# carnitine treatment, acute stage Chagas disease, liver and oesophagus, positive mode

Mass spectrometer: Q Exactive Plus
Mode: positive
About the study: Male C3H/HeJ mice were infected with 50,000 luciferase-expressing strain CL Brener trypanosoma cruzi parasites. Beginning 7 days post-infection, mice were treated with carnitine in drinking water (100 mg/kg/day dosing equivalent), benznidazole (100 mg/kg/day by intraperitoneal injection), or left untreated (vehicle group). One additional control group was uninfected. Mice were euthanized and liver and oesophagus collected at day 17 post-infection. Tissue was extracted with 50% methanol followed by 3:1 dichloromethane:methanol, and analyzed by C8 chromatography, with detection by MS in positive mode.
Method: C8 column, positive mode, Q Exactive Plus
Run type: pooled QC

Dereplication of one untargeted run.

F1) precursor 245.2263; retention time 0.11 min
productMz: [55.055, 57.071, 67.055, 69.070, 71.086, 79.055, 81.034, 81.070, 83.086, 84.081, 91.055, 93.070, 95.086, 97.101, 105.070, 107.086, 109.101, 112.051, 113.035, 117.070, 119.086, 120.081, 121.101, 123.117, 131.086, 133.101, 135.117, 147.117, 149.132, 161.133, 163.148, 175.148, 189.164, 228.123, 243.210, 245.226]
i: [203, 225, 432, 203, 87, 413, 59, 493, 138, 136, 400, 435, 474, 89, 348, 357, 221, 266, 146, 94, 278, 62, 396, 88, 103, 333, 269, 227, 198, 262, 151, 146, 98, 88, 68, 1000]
Precursor ion composition C18H29+; no structure assigned.
Annotated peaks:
55.055 C4H7+
57.071 C4H9+
67.055 C5H7+
69.070 C5H9+
71.086 C5H11+
79.055 C6H7+
81.070 C6H9+
83.086 C6H11+
91.055 C7H7+
93.070 C7H9+
95.086 C7H11+
97.101 C7H13+
105.070 C8H9+
107.086 C8H11+
109.101 C8H13+
117.070 C9H9+
119.086 C9H11+
121.101 C9H13+
123.117 C9H15+
131.086 C10H11+
133.101 C10H13+
135.117 C10H15+
147.117 C11H15+ loss of C7H14
149.132 C11H17+ loss of C7H12
161.133 C12H17+ loss of C6H12
163.148 C12H19+ loss of C6H10
175.148 C13H19+ loss of C5H10
189.164 C14H21+ loss of C4H8
245.226 C18H29+ precursor

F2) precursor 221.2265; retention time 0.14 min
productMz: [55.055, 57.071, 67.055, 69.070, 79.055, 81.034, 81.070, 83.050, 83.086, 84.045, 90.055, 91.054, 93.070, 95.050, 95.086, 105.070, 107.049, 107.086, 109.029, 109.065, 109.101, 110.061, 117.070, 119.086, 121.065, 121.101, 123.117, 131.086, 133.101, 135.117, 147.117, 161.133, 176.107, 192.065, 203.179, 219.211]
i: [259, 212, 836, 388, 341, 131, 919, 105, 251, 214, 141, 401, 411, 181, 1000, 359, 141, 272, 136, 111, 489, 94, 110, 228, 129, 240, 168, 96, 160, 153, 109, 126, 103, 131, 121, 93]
Composition C16H29+; not identified further.
Annotated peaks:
55.055 C4H7+
57.071 C4H9+
67.055 C5H7+
69.070 C5H9+
79.055 C6H7+
81.070 C6H9+
83.086 C6H11+
93.070 C7H9+
95.086 C7H11+
107.086 C8H11+
109.101 C8H13+
121.101 C9H13+
123.117 C9H15+ loss of C7H14
135.117 C10H15+ loss of C6H14

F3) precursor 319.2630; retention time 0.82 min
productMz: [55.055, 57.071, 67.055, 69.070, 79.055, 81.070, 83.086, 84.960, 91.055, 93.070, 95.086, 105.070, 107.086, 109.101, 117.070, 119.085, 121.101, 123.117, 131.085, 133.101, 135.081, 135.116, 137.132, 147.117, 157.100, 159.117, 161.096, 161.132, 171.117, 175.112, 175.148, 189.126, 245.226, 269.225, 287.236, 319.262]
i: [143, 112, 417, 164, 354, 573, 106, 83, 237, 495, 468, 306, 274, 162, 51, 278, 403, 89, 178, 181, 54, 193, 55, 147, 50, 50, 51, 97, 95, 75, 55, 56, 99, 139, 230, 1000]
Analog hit: FA 20:3;O | [M+H-H2O]+ | delta +14.0157 | +CH2. That gives C21H35O2+. Reads as one more CH2 (methylated form or homolog). The formula is firmer than the structure.
Annotated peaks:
55.055 C4H7+
57.071 C4H9+
67.055 C5H7+
69.070 C5H9+
79.055 C6H7+
81.070 C6H9+
83.086 C6H11+
91.055 C7H7+
93.070 C7H9+
95.086 C7H11+
105.070 C8H9+
107.086 C8H11+
109.101 C8H13+
117.070 C9H9+
119.085 C9H11+
121.101 C9H13+
123.117 C9H15+
131.085 C10H11+
133.101 C10H13+
135.081 C9H11O+
135.116 C10H15+
137.132 C10H17+
147.117 C11H15+
159.117 C12H15+
161.132 C12H17+
171.117 C13H15+
175.112 C12H15O+
175.148 C13H19+
319.262 C21H35O2+ precursor

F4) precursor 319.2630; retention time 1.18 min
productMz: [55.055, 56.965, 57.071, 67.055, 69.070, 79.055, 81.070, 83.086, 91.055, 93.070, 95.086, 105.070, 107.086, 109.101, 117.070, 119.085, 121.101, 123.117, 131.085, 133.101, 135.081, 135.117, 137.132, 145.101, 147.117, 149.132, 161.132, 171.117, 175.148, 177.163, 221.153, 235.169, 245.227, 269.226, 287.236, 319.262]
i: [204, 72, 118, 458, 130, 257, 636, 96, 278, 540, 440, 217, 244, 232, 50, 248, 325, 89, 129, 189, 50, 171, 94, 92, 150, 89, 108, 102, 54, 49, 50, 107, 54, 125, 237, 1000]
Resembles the [M+H-H2O]+ spectrum of FA 20:3;O (m/z 305.2475); the precursor differs by +CH2. Ion formula C21H35O2+. Probably one more CH2 (methylated form or homolog); the site is not known. Treat the relationship as a lead only.
Annotated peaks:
55.055 C4H7+
57.071 C4H9+
67.055 C5H7+
69.070 C5H9+
79.055 C6H7+
81.070 C6H9+
83.086 C6H11+
91.055 C7H7+
93.070 C7H9+
95.086 C7H11+
105.070 C8H9+
107.086 C8H11+
109.101 C8H13+
117.070 C9H9+
119.085 C9H11+
121.101 C9H13+
123.117 C9H15+
131.085 C10H11+
133.101 C10H13+
135.081 C9H11O+
135.117 C10H15+
137.132 C10H17+
145.101 C11H13+
147.117 C11H15+
149.132 C11H17+
161.132 C12H17+
171.117 C13H15+
175.148 C13H19+
177.163 C13H21+
235.169 C15H23O2+ loss of C6H12
269.226 C20H29+ loss of CH6O2
319.262 C21H35O2+ precursor

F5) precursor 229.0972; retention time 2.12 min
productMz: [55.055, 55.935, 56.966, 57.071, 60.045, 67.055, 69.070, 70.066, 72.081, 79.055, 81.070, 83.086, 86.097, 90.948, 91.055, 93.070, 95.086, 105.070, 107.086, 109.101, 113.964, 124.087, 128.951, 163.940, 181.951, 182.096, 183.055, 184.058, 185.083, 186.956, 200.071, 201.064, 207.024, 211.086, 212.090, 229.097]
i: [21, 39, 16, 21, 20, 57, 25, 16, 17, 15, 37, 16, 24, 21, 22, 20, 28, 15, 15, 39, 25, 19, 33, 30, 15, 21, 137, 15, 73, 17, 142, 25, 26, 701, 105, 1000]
C13H13N2O2+; most likely C13H12N2O2 as [M+H]+. No structure assigned.
Annotated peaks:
67.055 C5H7+
81.070 C6H9+
183.055 C11H7N2O+ loss of C2H6O
185.083 C12H11NO+•
200.071 C12H10NO2+ loss of CH3N
211.086 C13H11N2O+ loss of H2O
229.097 C13H13N2O2+ precursor
Ranked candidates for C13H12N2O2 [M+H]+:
O=c1c(C=NO)cc2cccc3c2n1CCC3, p=50%
O=c1cc(C=NO)c2cccc3c2n1CCC3, p=4%
something else, p=46%

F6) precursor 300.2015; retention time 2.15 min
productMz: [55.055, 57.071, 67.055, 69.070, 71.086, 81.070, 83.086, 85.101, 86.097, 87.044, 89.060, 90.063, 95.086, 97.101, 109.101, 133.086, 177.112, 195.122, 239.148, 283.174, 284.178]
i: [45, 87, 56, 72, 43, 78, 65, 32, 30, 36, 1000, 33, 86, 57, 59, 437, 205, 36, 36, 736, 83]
[M+NH4]+ of C12H26O7: Hexaethylene glycol, OCCOCCOCCOCCOCCOCCO. Class: Organooxygen compounds.
Annotated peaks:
55.055 C4H7+
57.071 C4H9+
67.055 C5H7+
69.070 C5H9+
71.086 C5H11+
81.070 C6H9+
83.086 C6H11+
89.060 C4H9O2+ (*CCOCCO)
95.086 C7H11+
97.101 C7H13+
109.101 C8H13+
133.086 C6H13O3+ (*CCOCCOCCO)
Ranked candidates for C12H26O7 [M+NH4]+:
Hexaethylene glycol, OCCOCCOCCOCCOCCOCCO, p=90%
something else, p=10%

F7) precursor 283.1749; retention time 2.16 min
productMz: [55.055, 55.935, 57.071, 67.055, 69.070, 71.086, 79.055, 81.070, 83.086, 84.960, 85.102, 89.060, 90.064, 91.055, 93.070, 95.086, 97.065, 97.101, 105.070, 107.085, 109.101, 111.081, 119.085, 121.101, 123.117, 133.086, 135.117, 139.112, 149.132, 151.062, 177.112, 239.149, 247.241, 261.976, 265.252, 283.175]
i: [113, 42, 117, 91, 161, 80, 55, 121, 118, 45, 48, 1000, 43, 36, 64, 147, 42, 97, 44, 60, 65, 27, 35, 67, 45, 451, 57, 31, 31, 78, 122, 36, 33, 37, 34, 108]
[M+H]+ of C12H26O7: Hexaethylene glycol, OCCOCCOCCOCCOCCOCCO. Class: Organooxygen compounds.
Annotated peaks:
55.055 C4H7+
57.071 C4H9+
67.055 C5H7+
69.070 C5H9+
71.086 C5H11+
79.055 C6H7+
81.070 C6H9+
83.086 C6H11+
85.102 C6H13+
89.060 C4H9O2+ (*CCOCCO)
93.070 C7H9+
95.086 C7H11+
97.065 C6H9O+
97.101 C7H13+
105.070 C8H9+
107.085 C8H11+
109.101 C8H13+
121.101 C9H13+
123.117 C9H15+
133.086 C6H13O3+ (*CCOCCOCCO)
135.117 C10H15+
177.112 C8H17O4+ (*CCOCCOCCOCCO)
283.175 C12H27O7+ precursor
Ranked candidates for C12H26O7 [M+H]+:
Hexaethylene glycol, OCCOCCOCCOCCOCCOCCO, p=92%
something else, p=8%

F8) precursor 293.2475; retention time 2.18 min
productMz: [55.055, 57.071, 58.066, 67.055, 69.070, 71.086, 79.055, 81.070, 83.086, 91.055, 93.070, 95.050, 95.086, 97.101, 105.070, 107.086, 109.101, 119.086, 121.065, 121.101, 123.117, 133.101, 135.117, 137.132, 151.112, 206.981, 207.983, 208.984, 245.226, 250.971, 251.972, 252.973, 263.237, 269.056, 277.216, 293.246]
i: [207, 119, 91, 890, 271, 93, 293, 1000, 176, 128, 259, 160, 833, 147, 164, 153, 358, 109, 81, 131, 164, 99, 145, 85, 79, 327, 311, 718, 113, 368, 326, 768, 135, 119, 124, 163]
Composition C19H33O2+; not identified further.
Annotated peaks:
55.055 C4H7+
57.071 C4H9+
67.055 C5H7+
69.070 C5H9+
71.086 C5H11+
79.055 C6H7+
81.070 C6H9+
83.086 C6H11+
91.055 C7H7+
93.070 C7H9+
95.050 C6H7O+
95.086 C7H11+
97.101 C7H13+
105.070 C8H9+
107.086 C8H11+
109.101 C8H13+
119.086 C9H11+
121.065 C8H9O+
121.101 C9H13+
123.117 C9H15+
133.101 C10H13+
135.117 C10H15+
137.132 C10H17+
151.112 C10H15O+
245.226 C18H29+ loss of CH4O2
263.237 C18H31O+ loss of CH2O
277.216 C18H29O2+ loss of CH4
293.246 C19H33O2+ precursor

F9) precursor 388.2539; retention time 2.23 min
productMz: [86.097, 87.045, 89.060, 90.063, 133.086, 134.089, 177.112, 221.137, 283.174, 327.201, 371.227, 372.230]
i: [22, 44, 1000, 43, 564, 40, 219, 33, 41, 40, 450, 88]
[M+NH4]+ of C16H34O9: Octaethylene glycol, OCCOCCOCCOCCOCCOCCOCCOCCO. Class: Organooxygen compounds.
Annotated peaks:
87.045 C4H7O2+
89.060 C4H9O2+ (*CCOCCO)
133.086 C6H13O3+ (*CCOCCOCCO)
177.112 C8H17O4+ (*CCOCCOCCOCCO)
Ranked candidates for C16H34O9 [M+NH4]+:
Octaethylene glycol, OCCOCCOCCOCCOCCOCCOCCOCCO, p=91%
something else, p=9%

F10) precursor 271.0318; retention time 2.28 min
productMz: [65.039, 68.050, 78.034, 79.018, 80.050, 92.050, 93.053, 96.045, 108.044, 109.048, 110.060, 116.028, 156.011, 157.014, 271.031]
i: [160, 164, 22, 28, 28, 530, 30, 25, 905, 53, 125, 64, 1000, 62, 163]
[M+H]+, C9H10N4O2S2, Cc1nnc(NS(=O)(=O)c2ccc(N)cc2)s1, sulfamethizole [level 2]. Compound class: Benzenoids / Benzene and substituted derivatives.
Annotated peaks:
65.039 C5H5+
80.050 C5H6N+
92.050 C6H6N+ (*c1ccc(N)cc1)
108.044 C6H6NO+
110.060 C6H8NO+
116.028 C3H6N3S+
156.011 C6H6NO2S+ (*S(=O)(=O)c1ccc(N)cc1)
271.031 C9H11N4O2S2+ precursor

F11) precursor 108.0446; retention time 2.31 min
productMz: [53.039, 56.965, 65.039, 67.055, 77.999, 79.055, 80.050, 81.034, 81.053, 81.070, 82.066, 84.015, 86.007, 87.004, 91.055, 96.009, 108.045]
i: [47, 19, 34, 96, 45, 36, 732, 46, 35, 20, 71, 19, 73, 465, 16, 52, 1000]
Composition C6H6NO+; not identified further. Possibly formed in the source.
Annotated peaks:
53.039 C4H5+ loss of C2HNO
65.039 C5H5+ loss of HNCO
80.050 C5H6N+ loss of CO
81.034 C5H5O+ loss of HCN
108.045 C6H6NO+ precursor

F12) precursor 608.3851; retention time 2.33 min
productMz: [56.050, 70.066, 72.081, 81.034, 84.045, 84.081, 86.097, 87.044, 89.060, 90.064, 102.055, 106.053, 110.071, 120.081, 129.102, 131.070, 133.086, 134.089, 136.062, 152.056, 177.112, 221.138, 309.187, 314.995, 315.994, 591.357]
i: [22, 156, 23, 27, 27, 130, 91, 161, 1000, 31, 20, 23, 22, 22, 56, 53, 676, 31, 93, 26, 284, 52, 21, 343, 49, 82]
[M+NH4]+ of C26H54O14: HO-PEG13-OH, OCCOCCOCCOCCOCCOCCOCCOCCOCCOCCOCCOCCOCCO. Class: Organooxygen compounds.
Annotated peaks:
87.044 C4H7O2+
89.060 C4H9O2+ (*CCOCCO)
131.070 C6H11O3+
133.086 C6H13O3+ (*CCOCCOCCO)
177.112 C8H17O4+ (*CCOCCOCCOCCO)
Ranked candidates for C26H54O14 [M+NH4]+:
HO-PEG13-OH, OCCOCCOCCOCCOCCOCCOCCOCCOCCOCCOCCOCCOCCO, p=92%
something else, p=8%

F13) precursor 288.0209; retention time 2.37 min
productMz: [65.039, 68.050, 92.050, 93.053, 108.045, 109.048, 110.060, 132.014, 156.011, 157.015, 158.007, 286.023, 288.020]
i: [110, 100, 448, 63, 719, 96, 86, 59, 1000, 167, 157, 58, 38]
C10H11ClN3O3S+; most likely C10H10ClN3O3S as [M+H]+. No structure assigned.
Annotated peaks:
65.039 C5H5+
68.050 C4H6N+
92.050 C6H6N+
108.045 C6H6NO+
110.060 C6H8NO+
156.011 C6H6NO2S+
288.020 C10H11ClN3O3S+ precursor
Ranked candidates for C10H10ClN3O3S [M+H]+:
Cc1onc(NS(=O)(=O)c2ccc(N)cc2)c1Cl, p=59%
something else, p=41%

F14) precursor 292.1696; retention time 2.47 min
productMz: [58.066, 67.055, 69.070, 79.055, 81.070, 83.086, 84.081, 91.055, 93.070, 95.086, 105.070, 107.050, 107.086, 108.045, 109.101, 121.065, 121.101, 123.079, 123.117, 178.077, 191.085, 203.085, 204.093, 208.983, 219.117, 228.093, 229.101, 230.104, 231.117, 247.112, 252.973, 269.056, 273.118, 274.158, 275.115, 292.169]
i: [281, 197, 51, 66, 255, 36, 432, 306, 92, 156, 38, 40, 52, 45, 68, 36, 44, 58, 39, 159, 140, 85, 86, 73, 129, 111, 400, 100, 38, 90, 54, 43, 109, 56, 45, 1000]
C20H22NO+; most likely C20H21NO as [M+H]+. No structure assigned.
Annotated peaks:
58.066 C3H8N+
67.055 C5H7+
69.070 C5H9+
79.055 C6H7+
81.070 C6H9+
83.086 C6H11+
84.081 C5H10N+
91.055 C7H7+
93.070 C7H9+
95.086 C7H11+
105.070 C8H9+
107.050 C7H7O+
107.086 C8H11+
108.045 C6H6NO+
109.101 C8H13+
121.065 C8H9O+
121.101 C9H13+
123.117 C9H15+
178.077 C14H10+•
191.085 C15H11+
203.085 C16H11+ loss of C4H11NO
204.093 C16H12+•
219.117 C17H15+ loss of C3H7NO
228.093 C18H12+•
231.117 C18H15+ loss of C2H7NO
247.112 C18H15O+ loss of C2H7N
292.169 C20H22NO+ precursor
Ranked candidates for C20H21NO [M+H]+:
CN(C)CCC=C1c2ccccc2C2OC2c2ccccc21, p=36%
CN(C)CCC=C1c2ccccc2CC(=O)c2ccccc21 (in silico), p=7%
something else, p=57%

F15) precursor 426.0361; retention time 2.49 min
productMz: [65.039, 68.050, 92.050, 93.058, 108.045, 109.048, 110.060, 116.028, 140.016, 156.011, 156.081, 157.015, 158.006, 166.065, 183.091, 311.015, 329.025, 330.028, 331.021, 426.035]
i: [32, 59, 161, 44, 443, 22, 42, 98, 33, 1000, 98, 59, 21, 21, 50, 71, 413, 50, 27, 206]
C15H16N5O4S3+; most likely C15H15N5O4S3 as [M+H]+. No structure assigned. Class: Benzene and substituted derivatives.
Annotated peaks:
68.050 C4H6N+
92.050 C6H6N+
108.045 C6H6NO+
110.060 C6H8NO+
116.028 C3H6N3S+
156.011 C6H6NO2S+
156.081 C11H10N+
329.025 C10H11N5O4S2+•
426.035 C15H16N5O4S3+ precursor
Ranked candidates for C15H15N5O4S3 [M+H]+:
Cc1nnc(NS(=O)(=O)c2ccc(NS(=O)(=O)c3ccc(N)cc3)cc2)s1 (in silico), p=22%
something else, p=78%

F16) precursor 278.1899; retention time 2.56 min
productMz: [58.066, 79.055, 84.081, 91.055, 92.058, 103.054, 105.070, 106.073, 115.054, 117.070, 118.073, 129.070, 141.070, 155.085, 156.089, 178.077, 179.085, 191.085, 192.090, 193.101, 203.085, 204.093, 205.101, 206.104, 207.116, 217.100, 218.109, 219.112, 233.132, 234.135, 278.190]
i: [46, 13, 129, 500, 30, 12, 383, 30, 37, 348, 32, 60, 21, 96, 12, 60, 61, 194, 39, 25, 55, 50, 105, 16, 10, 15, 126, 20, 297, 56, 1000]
Composition C20H24N+; not identified further. Class: Dibenzocycloheptenes.
Annotated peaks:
58.066 C3H8N+
84.081 C5H10N+
91.055 C7H7+
105.070 C8H9+
115.054 C9H7+
117.070 C9H9+
129.070 C10H9+
141.070 C11H9+
155.085 C12H11+
178.077 C14H10+•
179.085 C14H11+ loss of C6H13N
191.085 C15H11+ loss of C5H13N
193.101 C15H13+ loss of C5H11N
205.101 C16H13+ loss of C4H11N
218.109 C17H14+•
233.132 C18H17+ loss of C2H7N
278.190 C20H24N+ precursor

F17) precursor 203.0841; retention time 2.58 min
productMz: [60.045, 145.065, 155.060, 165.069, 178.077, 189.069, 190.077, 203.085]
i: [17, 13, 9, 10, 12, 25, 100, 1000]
No annotation.

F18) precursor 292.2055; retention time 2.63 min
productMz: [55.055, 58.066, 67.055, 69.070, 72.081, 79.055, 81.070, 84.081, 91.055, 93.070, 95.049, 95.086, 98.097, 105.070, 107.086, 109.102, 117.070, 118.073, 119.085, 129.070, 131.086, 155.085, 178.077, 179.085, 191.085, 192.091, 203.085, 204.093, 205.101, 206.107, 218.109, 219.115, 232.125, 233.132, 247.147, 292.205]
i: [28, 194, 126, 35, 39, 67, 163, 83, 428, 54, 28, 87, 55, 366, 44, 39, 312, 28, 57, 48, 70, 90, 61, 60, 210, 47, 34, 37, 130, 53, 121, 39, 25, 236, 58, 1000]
C21H26N+; most likely C21H25N as [M+H]+. No structure assigned. Class: Dibenzocycloheptenes.
Annotated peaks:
55.055 C4H7+
58.066 C3H8N+
67.055 C5H7+
69.070 C5H9+
72.081 C4H10N+
79.055 C6H7+
81.070 C6H9+
84.081 C5H10N+
91.055 C7H7+
93.070 C7H9+
95.086 C7H11+
98.097 C6H12N+
105.070 C8H9+
107.086 C8H11+
109.102 C8H13+
117.070 C9H9+
119.085 C9H11+
129.070 C10H9+
131.086 C10H11+
155.085 C12H11+
178.077 C14H10+•
191.085 C15H11+
205.101 C16H13+ loss of C5H13N
218.109 C17H14+•
233.132 C18H17+ loss of C3H9N
292.205 C21H26N+ precursor
Ranked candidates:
CCN(C)CCC=C1c2ccccc2CCc2ccccc21 as [M+H]+, p=30%
CC(C)NCCC=C1c2ccccc2CCc2ccccc21 as [M+H]+, p=17%
C[N+](C)(C)CCC=C1c2ccccc2CCc2ccccc21 as [M]+, p=6%
something else, p=47%
